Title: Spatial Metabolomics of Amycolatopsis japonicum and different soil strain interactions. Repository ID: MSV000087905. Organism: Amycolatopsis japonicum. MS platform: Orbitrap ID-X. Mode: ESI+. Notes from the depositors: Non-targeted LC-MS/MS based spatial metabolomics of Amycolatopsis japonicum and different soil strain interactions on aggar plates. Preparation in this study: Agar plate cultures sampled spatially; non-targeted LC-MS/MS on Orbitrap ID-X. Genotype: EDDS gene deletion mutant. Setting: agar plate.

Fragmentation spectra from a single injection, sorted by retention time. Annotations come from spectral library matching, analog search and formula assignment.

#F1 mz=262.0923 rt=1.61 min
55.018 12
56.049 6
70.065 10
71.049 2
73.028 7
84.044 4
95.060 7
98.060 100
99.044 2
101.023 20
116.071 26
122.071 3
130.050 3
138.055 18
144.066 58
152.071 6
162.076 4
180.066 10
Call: Composition C10H16NO7+; not identified further. Likely class: Carboxylic acids and derivatives.
Peaks: 55.018 C3H3O+ | 56.049 C3H6N+ | 70.065 C4H8N+ | 73.028 C3H5O2+ | 84.044 C4H6NO+ | 98.060 C5H8NO+ | 101.023 C4H5O3+ | 116.071 C5H10NO2+ | 138.055 C7H8NO2+ | 144.066 C6H10NO3+ | 152.071 C8H10NO2+ | 162.076 C6H12NO4+ | 180.066 C9H10NO3+ (loss of CH6O4)

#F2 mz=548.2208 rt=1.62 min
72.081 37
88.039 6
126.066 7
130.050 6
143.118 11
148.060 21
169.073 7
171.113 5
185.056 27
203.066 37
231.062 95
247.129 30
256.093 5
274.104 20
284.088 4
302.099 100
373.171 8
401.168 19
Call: C21H34N5O12+; most likely C21H33N5O12 as [M+H]+. No structure assigned. Likely class: Polypeptides.
Peaks: 72.081 C4H10N+ | 88.039 C3H6NO2+ | 126.066 C5H8N3O+ | 130.050 C5H8NO3+ | 143.118 C7H15N2O+ | 148.060 C5H10NO4+ | 169.073 C6H9N4O2+ | 171.113 C8H15N2O2+ | 185.056 C7H9N2O4+ | 203.066 C7H11N2O5+ | 231.062 C8H11N2O6+ | 247.129 C10H19N2O5+ | 256.093 C10H14N3O5+ | 274.104 C10H16N3O6+ | 284.088 C11H14N3O6+ | 302.099 C13H18O8+• | 401.168 C16H25N4O8+
Candidates for C21H33N5O12 [M+H]+, with the chance of each: CC(NC(=O)C(CC(=O)O)NC(=O)C(N)CC(=O)O)C(=O)NC(C(=O)NC(CCC(=O)O)C(=O)O)C(C)C (in silico) (0.16) | none of these (0.84)

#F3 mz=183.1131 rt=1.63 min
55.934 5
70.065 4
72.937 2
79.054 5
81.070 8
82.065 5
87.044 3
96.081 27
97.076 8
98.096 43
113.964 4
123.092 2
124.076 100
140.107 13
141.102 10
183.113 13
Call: Composition C9H15N2O2+; not identified further.
Peaks: 79.054 C6H7+ | 81.070 C6H9+ | 82.065 C5H8N+ | 96.081 C6H10N+ (loss of C3H5NO2) | 97.076 C5H9N2+ (loss of C4H6O2) | 98.096 C6H12N+ (loss of C3H3NO2) | 124.076 C7H10NO+ (loss of C2H5NO) | 140.107 C8H14NO+ (loss of HNCO) | 141.102 C7H13N2O+ (loss of C2H2O) | 183.113 precursor

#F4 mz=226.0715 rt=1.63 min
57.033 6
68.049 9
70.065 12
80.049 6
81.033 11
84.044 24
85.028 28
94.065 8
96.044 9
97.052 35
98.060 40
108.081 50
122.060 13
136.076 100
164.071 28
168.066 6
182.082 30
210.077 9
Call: Best ion formula, uncertain: C10H12NO5+.
Peaks: 57.033 C3H5O+ | 68.049 C4H6N+ | 70.065 C4H8N+ | 80.049 C5H6N+ | 81.033 C5H5O+ | 84.044 C4H6NO+ | 85.028 C4H5O2+ | 94.065 C6H8N+ | 96.044 C5H6NO+ | 98.060 C5H8NO+ | 108.081 C7H10N+ | 122.060 C7H8NO+ | 136.076 C8H10NO+ (loss of C2H2O4) | 164.071 C9H10NO2+ (loss of CH2O3) | 168.066 C8H10NO3+ (loss of C2H2O2) | 182.082 C9H12NO3+ (loss of CO2)

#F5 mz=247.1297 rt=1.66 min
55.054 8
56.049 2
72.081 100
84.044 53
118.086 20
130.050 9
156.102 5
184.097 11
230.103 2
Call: Composition C10H19N2O5+; not identified further. Likely class: Carboxylic acids and derivatives.
Peaks: 55.054 C4H7+ | 72.081 C4H10N+ | 84.044 C4H6NO+ | 118.086 C5H12NO2+ | 130.050 C5H8NO3+ | 156.102 C8H14NO2+ (loss of C2H5NO3) | 184.097 C9H14NO3+ (loss of CH5NO2)

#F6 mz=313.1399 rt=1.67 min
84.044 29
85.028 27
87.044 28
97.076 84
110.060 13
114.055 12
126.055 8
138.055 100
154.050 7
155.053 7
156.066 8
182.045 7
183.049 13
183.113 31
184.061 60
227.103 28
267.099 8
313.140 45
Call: Composition C14H21N2O6+; not identified further.
Peaks: 84.044 C4H6NO+ | 85.028 C4H5O2+ | 87.044 C4H7O2+ | 97.076 C5H9N2+ | 110.060 C6H8NO+ | 114.055 C5H8NO2+ | 126.055 C6H8NO2+ | 138.055 C7H8NO2+ | 154.050 C7H8NO3+ | 156.066 C7H10NO3+ | 182.045 C8H8NO4+ | 183.113 C9H15N2O2+ | 184.061 C8H10NO4+ | 227.103 C10H15N2O4+ (loss of C4H6O2) | 313.140 precursor

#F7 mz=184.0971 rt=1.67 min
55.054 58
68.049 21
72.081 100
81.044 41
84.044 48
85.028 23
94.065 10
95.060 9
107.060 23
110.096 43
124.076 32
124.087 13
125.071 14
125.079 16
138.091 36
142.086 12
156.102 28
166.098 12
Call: Composition C9H14NO3+; not identified further. May be an in-source fragment.
Peaks: 55.054 C4H7+ | 68.049 C4H6N+ | 72.081 C4H10N+ | 84.044 C4H6NO+ | 85.028 C4H5O2+ (loss of C5H9NO) | 94.065 C6H8N+ (loss of C3H6O3) | 110.096 C7H12N+ (loss of C2H2O3) | 124.076 C7H10NO+ (loss of C2H4O2) | 138.091 C8H12NO+ (loss of CH2O2) | 142.086 C7H12NO2+ (loss of C2H2O) | 156.102 C8H14NO2+ (loss of CO)

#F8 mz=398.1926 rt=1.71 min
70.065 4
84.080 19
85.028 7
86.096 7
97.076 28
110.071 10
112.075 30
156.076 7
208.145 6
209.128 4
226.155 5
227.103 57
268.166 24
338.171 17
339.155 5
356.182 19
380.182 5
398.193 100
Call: Best ion formula, uncertain: C18H28N3O7+.
Peaks: 70.065 C4H8N+ | 84.080 C5H10N+ | 85.028 C4H5O2+ | 86.096 C5H12N+ | 97.076 C5H9N2+ | 110.071 C5H8N3+ | 112.075 C6H10NO+ | 156.076 C6H10N3O2+ | 208.145 C11H18N3O+ | 209.128 C11H17N2O2+ | 226.155 C11H20N3O2+ | 227.103 C10H15N2O4+ | 268.166 C13H22N3O3+ | 338.171 C16H24N3O5+ (loss of C2H4O2) | 339.155 C16H23N2O6+ (loss of C2H5NO) | 356.182 C16H26N3O6+ (loss of C2H2O) | 380.182 C18H26N3O6+ (loss of H2O) | 398.193 precursor

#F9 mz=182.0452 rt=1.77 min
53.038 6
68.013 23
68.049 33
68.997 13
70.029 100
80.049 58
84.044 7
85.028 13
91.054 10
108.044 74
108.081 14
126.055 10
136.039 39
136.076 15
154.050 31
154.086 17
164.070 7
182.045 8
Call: Composition C8H8NO4+; not identified further.
Peaks: 53.038 C4H5+ | 68.013 C3H2NO+ | 68.049 C4H6N+ | 68.997 C3HO2+ | 70.029 C3H4NO+ | 80.049 C5H6N+ | 84.044 C4H6NO+ (loss of C4H2O3) | 85.028 C4H5O2+ (loss of C4H3NO2) | 91.054 C7H7+ (loss of CHNO4) | 108.044 C6H6NO+ (loss of C2H2O3) | 126.055 C6H8NO2+ (loss of C2O2) | 136.039 C7H6NO2+ (loss of CH2O2) | 154.050 C7H8NO3+ (loss of CO) | 182.045 precursor

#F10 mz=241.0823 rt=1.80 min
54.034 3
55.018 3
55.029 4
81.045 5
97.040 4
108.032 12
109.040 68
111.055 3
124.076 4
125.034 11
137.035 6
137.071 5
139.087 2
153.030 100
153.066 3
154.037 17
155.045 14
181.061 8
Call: Composition C10H13N2O5+; not identified further.
Peaks: 81.045 C4H5N2+ | 108.032 C5H4N2O+• | 109.040 C5H5N2O+ | 125.034 C5H5N2O2+ | 137.035 C6H5N2O2+ | 137.071 C7H9N2O+ | 153.030 C6H5N2O3+ (loss of C4H8O2) | 154.037 C6H6N2O3+• | 155.045 C6H7N2O3+ (loss of C4H6O2) | 181.061 C8H9N2O3+ (loss of C2H4O2)

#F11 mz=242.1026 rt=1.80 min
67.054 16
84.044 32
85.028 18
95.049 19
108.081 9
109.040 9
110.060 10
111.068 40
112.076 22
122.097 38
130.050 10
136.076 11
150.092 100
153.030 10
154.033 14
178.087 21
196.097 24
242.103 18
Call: Composition C11H16NO5+; not identified further. Likely class: Carboxylic acids and derivatives.
Peaks: 67.054 C5H7+ | 84.044 C4H6NO+ | 85.028 C4H5O2+ | 95.049 C6H7O+ | 108.081 C7H10N+ | 110.060 C6H8NO+ | 112.076 C6H10NO+ | 122.097 C8H12N+ | 130.050 C5H8NO3+ | 136.076 C8H10NO+ | 150.092 C9H12NO+ (loss of C2H4O4) | 178.087 C10H12NO2+ (loss of CH2O2 + H2O) | 196.097 C10H14NO3+ (loss of CH2O2) | 242.103 precursor

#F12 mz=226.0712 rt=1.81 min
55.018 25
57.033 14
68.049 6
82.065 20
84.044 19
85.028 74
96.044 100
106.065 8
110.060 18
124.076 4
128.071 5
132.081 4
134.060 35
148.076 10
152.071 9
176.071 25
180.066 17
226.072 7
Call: Composition C10H12NO5+; not identified further.
Peaks: 55.018 C3H3O+ | 57.033 C3H5O+ | 68.049 C4H6N+ | 82.065 C5H8N+ | 84.044 C4H6NO+ | 85.028 C4H5O2+ | 96.044 C5H6NO+ | 106.065 C7H8N+ | 110.060 C6H8NO+ | 124.076 C7H10NO+ | 128.071 C6H10NO2+ (loss of C4H2O3) | 134.060 C8H8NO+ (loss of C2H4O4) | 148.076 C9H10NO+ (loss of CH2O4) | 152.071 C8H10NO2+ (loss of C2H2O3) | 180.066 C9H10NO3+ (loss of CH2O2) | 226.072 precursor

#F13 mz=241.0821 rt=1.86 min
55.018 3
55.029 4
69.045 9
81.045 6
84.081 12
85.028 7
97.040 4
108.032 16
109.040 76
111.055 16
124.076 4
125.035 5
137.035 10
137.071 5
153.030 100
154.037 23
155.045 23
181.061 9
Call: Composition C10H13N2O5+; not identified further.
Peaks: 55.029 C2H3N2+ | 69.045 C3H5N2+ | 81.045 C4H5N2+ | 84.081 C5H10N+ | 85.028 C4H5O2+ | 97.040 C4H5N2O+ | 108.032 C5H4N2O+• | 109.040 C5H5N2O+ | 111.055 C5H7N2O+ | 124.076 C7H10NO+ | 125.035 C5H5N2O2+ | 137.035 C6H5N2O2+ | 137.071 C7H9N2O+ | 153.030 C6H5N2O3+ (loss of C4H8O2) | 154.037 C6H6N2O3+• | 155.045 C6H7N2O3+ (loss of C4H6O2) | 181.061 C8H9N2O3+ (loss of C2H4O2)

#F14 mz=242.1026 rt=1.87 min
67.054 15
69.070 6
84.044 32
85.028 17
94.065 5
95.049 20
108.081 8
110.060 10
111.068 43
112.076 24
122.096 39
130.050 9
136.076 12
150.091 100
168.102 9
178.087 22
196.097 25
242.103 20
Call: Composition C11H16NO5+; not identified further. Likely class: Carboxylic acids and derivatives.
Peaks: 67.054 C5H7+ | 69.070 C5H9+ | 84.044 C4H6NO+ | 85.028 C4H5O2+ | 94.065 C6H8N+ | 95.049 C6H7O+ | 108.081 C7H10N+ | 110.060 C6H8NO+ | 112.076 C6H10NO+ | 122.096 C8H12N+ | 130.050 C5H8NO3+ | 136.076 C8H10NO+ | 150.091 C9H12NO+ (loss of C2H4O4) | 168.102 C9H14NO2+ (loss of C2H2O3) | 178.087 C10H12NO2+ (loss of CH2O2 + H2O) | 196.097 C10H14NO3+ (loss of CH2O2) | 242.103 precursor

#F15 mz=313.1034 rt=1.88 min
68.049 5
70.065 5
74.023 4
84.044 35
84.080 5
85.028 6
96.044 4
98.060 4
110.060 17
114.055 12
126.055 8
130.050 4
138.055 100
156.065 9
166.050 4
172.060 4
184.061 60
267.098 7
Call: Composition C13H17N2O7+; not identified further. Likely class: Carboxylic acids and derivatives.
Peaks: 68.049 C4H6N+ | 70.065 C4H8N+ | 74.023 C2H4NO2+ | 84.044 C4H6NO+ | 84.080 C5H10N+ | 85.028 C4H5O2+ | 110.060 C6H8NO+ | 114.055 C5H8NO2+ | 126.055 C6H8NO2+ | 138.055 C7H8NO2+ | 156.065 C7H10NO3+ | 172.060 C7H10NO4+ | 184.061 C8H10NO4+ | 267.098 C12H15N2O5+ (loss of CH2O2)

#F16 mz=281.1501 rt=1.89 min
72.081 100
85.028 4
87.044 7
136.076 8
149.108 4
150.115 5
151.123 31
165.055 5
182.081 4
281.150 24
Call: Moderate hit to Val-Tyr, CC(C)C(N)C(=O)NC(Cc1ccc(O)cc1)C(=O)O; C14H20N2O4 as [M+H]+. The formula is firmer than the structure. Belongs to Carboxylic acids and derivatives.
Peaks: 72.081 C4H10N+ | 136.076 C8H10NO+ | 165.055 C9H9O3+ | 182.081 C9H12NO3+ (loss of C5H9NO) | 281.150 precursor

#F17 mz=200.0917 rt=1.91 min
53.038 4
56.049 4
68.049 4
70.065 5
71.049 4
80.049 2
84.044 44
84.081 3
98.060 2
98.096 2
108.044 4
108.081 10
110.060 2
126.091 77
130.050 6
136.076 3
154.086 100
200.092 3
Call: Composition C9H14NO4+; not identified further. Likely class: Carboxylic acids and derivatives.
Peaks: 56.049 C3H6N+ | 70.065 C4H8N+ | 71.049 C4H7O+ | 84.044 C4H6NO+ | 108.081 C7H10N+ (loss of C2H4O4) | 126.091 C7H12NO+ (loss of C2H2O3) | 130.050 C5H8NO3+ (loss of C4H6O) | 154.086 C8H12NO2+ (loss of CH2O2) | 200.092 precursor

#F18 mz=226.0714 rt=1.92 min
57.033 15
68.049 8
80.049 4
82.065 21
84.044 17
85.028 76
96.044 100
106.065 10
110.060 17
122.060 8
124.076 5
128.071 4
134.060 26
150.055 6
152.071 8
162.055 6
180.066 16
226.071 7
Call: Composition C10H12NO5+; not identified further.
Peaks: 57.033 C3H5O+ | 68.049 C4H6N+ | 80.049 C5H6N+ | 82.065 C5H8N+ | 84.044 C4H6NO+ | 85.028 C4H5O2+ | 96.044 C5H6NO+ | 106.065 C7H8N+ | 110.060 C6H8NO+ | 122.060 C7H8NO+ | 124.076 C7H10NO+ | 128.071 C6H10NO2+ (loss of C4H2O3) | 134.060 C8H8NO+ (loss of C2H4O4) | 150.055 C8H8NO2+ (loss of C2H4O3) | 152.071 C8H10NO2+ (loss of C2H2O3) | 162.055 C9H8NO2+ (loss of CH2O2 + H2O) | 180.066 C9H10NO3+ (loss of CH2O2) | 226.071 precursor

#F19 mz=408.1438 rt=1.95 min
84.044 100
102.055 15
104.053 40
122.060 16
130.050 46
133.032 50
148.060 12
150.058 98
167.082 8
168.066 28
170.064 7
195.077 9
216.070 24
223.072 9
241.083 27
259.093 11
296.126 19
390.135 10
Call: C15H26N3O8S+; most likely C15H25N3O8S as [M+H]+. No structure assigned. Likely class: Carboxylic acids and derivatives.
Peaks: 84.044 C4H6NO+ | 102.055 C4H8NO2+ | 104.053 C4H10NS+ | 122.060 C7H8NO+ | 130.050 C5H8NO3+ | 133.032 C5H9O2S+ | 148.060 C5H10NO4+ | 150.058 C5H12NO2S+ | 167.082 C8H11N2O2+ | 168.066 C8H10NO3+ | 170.064 C8H12NOS+ | 195.077 C9H11N2O3+ | 216.070 C9H14NO3S+ | 223.072 C10H11N2O4+ | 241.083 C10H13N2O5+ | 259.093 C10H15N2O6+
Candidates for C15H25N3O8S [M+H]+, with the chance of each: gamma-Glutamyl-gamma-glutamyl-methionine, CSCCC(NC(=O)CCC(NC(=O)CCC(N)C(=O)O)C(=O)O)C(=O)O (0.23) | CSCCC(NC(=O)CCC(N)C(=O)NC(CCC(=O)O)C(=O)O)C(=O)O (in silico) (0.03) | none of these (0.74)

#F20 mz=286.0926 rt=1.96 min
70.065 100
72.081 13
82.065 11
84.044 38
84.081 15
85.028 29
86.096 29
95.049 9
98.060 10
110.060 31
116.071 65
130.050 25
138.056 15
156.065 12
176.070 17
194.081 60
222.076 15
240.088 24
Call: Composition C12H16NO7+; not identified further. Likely class: Carboxylic acids and derivatives.
Peaks: 70.065 C4H8N+ | 72.081 C4H10N+ | 82.065 C5H8N+ | 84.044 C4H6NO+ | 84.081 C5H10N+ | 85.028 C4H5O2+ | 86.096 C5H12N+ | 95.049 C6H7O+ | 98.060 C5H8NO+ | 110.060 C6H8NO+ | 116.071 C5H10NO2+ | 130.050 C5H8NO3+ | 138.056 C7H8NO2+ | 156.065 C7H10NO3+ | 176.070 C10H10NO2+ | 194.081 C10H12NO3+ (loss of C2H4O4) | 222.076 C11H12NO4+ (loss of CH2O2 + H2O)

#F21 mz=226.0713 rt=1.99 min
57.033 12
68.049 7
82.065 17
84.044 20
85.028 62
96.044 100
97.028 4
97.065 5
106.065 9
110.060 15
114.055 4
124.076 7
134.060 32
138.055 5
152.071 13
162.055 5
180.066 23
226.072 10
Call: Composition C10H12NO5+; not identified further.
Peaks: 57.033 C3H5O+ | 68.049 C4H6N+ | 82.065 C5H8N+ | 84.044 C4H6NO+ | 85.028 C4H5O2+ | 96.044 C5H6NO+ | 97.028 C5H5O2+ | 97.065 C6H9O+ | 106.065 C7H8N+ | 110.060 C6H8NO+ | 114.055 C5H8NO2+ | 124.076 C7H10NO+ | 134.060 C8H8NO+ (loss of C2H4O4) | 138.055 C7H8NO2+ (loss of C3H4O3) | 152.071 C8H10NO2+ (loss of C2H2O3) | 162.055 C9H8NO2+ (loss of CH2O2 + H2O) | 180.066 C9H10NO3+ (loss of CH2O2) | 226.072 precursor

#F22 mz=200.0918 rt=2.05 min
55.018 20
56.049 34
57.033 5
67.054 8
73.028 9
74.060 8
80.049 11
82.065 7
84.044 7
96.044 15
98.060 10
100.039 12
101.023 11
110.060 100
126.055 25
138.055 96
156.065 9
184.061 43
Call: Composition C9H14NO4+; not identified further.
Peaks: 55.018 C3H3O+ | 56.049 C3H6N+ | 57.033 C3H5O+ | 67.054 C5H7+ | 73.028 C3H5O2+ | 74.060 C3H8NO+ | 80.049 C5H6N+ | 82.065 C5H8N+ | 84.044 C4H6NO+ | 96.044 C5H6NO+ | 98.060 C5H8NO+ | 100.039 C4H6NO2+ | 101.023 C4H5O3+ (loss of C5H9NO) | 110.060 C6H8NO+ (loss of C3H6O3) | 126.055 C6H8NO2+ (loss of C3H6O2) | 138.055 C7H8NO2+ (loss of C2H6O2) | 156.065 C7H10NO3+ (loss of C2H4O) | 184.061 C8H10NO4+ (loss of CH4)

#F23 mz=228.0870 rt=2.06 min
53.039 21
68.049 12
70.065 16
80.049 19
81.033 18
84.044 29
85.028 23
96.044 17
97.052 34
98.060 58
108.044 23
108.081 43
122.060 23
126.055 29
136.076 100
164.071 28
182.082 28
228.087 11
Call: Composition C10H14NO5+; not identified further. Likely class: Carboxylic acids and derivatives.
Peaks: 53.039 C4H5+ | 68.049 C4H6N+ | 70.065 C4H8N+ | 80.049 C5H6N+ | 81.033 C5H5O+ | 84.044 C4H6NO+ | 85.028 C4H5O2+ | 96.044 C5H6NO+ | 98.060 C5H8NO+ | 108.044 C6H6NO+ | 108.081 C7H10N+ | 122.060 C7H8NO+ | 126.055 C6H8NO2+ | 136.076 C8H10NO+ (loss of C2H4O4) | 164.071 C9H10NO2+ (loss of CH2O2 + H2O) | 182.082 C9H12NO3+ (loss of CH2O2) | 228.087 precursor

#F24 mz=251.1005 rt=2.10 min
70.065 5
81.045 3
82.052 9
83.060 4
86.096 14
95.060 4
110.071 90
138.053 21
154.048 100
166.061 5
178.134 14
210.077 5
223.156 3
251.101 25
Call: C10H16N2NaO4+; most likely C10H16N2O4 as [M+Na]+. No structure assigned. Likely class: Carboxylic acids and derivatives.
Peaks: 70.065 C4H8N+ | 86.096 C5H12N+ | 138.053 C5H9NNaO2+ | 154.048 C5H9NNaO3+ (loss of C5H7NO) | 210.077 C10H12NO4+ (loss of H4NNa) | 251.101 precursor
Candidates for C10H16N2O4 [M+Na]+, with the chance of each: 1-[(2S)-2-acetamidopropanoyl]pyrrolidine-2-carboxylic acid, CC(=O)NC(C)C(=O)N1CCCC1C(=O)O (0.11) | Hydroxyprolyl-Proline, O=C(O)C1CCCN1C(=O)C1CC(O)CN1 (0.05) | none of these (0.84)

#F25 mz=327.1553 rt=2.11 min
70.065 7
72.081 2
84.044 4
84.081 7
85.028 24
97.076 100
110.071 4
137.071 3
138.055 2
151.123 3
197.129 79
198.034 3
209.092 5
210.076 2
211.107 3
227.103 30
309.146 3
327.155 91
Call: Best ion formula, uncertain: C15H23N2O6+.
Peaks: 70.065 C4H8N+ | 84.081 C5H10N+ | 85.028 C4H5O2+ | 97.076 C5H9N2+ | 197.129 C10H17N2O2+ | 209.092 C10H13N2O3+ | 227.103 C10H15N2O4+ | 327.155 precursor

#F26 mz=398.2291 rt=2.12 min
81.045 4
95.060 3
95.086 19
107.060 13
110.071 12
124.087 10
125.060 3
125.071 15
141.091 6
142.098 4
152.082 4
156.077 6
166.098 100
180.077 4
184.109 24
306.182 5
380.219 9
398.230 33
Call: C19H32N3O6+; most likely C19H31N3O6 as [M+H]+. No structure assigned.
Peaks: 81.045 C4H5N2+ | 95.086 C7H11+ | 107.060 C6H7N2+ | 110.071 C5H8N3+ | 124.087 C6H10N3+ | 125.071 C6H9N2O+ | 141.091 C8H13O2+ | 142.098 C6H12N3O+ | 156.077 C6H10N3O2+ | 166.098 C8H12N3O+ | 184.109 C8H14N3O2+ | 380.219 C19H30N3O5+ (loss of H2O) | 398.230 precursor

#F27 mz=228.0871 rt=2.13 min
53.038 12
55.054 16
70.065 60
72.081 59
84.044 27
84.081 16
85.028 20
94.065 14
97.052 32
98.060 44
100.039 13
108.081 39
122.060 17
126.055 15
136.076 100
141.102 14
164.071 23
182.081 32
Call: Composition C10H14NO5+; not identified further. Likely class: Carboxylic acids and derivatives.
Peaks: 53.038 C4H5+ | 55.054 C4H7+ | 70.065 C4H8N+ | 72.081 C4H10N+ | 84.044 C4H6NO+ | 84.081 C5H10N+ | 85.028 C4H5O2+ | 94.065 C6H8N+ | 98.060 C5H8NO+ | 100.039 C4H6NO2+ | 108.081 C7H10N+ | 122.060 C7H8NO+ | 126.055 C6H8NO2+ | 136.076 C8H10NO+ (loss of C2H4O4) | 164.071 C9H10NO2+ (loss of CH2O2 + H2O) | 182.081 C9H12NO3+ (loss of CH2O2)

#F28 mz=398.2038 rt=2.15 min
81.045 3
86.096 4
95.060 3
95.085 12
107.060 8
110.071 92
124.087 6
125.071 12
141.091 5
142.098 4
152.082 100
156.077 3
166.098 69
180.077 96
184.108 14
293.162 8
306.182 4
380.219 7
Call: C17H28N5O6+; most likely C17H27N5O6 as [M+H]+. No structure assigned. Likely class: Polypeptides.
Peaks: 95.085 C7H11+ | 107.060 C6H7N2+ | 110.071 C5H8N3+ | 124.087 C6H10N3+ | 125.071 C6H9N2O+ | 141.091 C8H13O2+ | 152.082 C7H10N3O+ | 166.098 C8H12N3O+ | 180.077 C8H10N3O2+ | 184.108 C8H14N3O2+
Candidates for C17H27N5O6 [M+H]+, with the chance of each: CC(=O)NC(Cc1cnc[nH]1)C(=O)NC(CC(C)C)C(=O)NC(CO)C(=O)O (in silico) (0.08) | CCC(C)C(NC(=O)C(Cc1cnc[nH]1)NC(C)=O)C(=O)NC(CO)C(=O)O (in silico) (0.04) | none of these (0.88)

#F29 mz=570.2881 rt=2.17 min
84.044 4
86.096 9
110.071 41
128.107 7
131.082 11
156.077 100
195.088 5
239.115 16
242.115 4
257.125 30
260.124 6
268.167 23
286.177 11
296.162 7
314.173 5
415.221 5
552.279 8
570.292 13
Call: C24H40N7O9+; most likely C24H39N7O9 as [M+H]+. No structure assigned. Likely class: Polypeptides.
Peaks: 84.044 C4H6NO+ | 86.096 C5H12N+ | 110.071 C5H8N3+ | 128.107 C7H14NO+ | 131.082 C5H11N2O2+ | 156.077 C6H10N3O2+ | 195.088 C8H11N4O2+ | 242.115 C11H12N7+ | 257.125 C10H17N4O4+ | 268.167 C15H24O4+• | 296.162 C15H18N7+ | 570.292 precursor
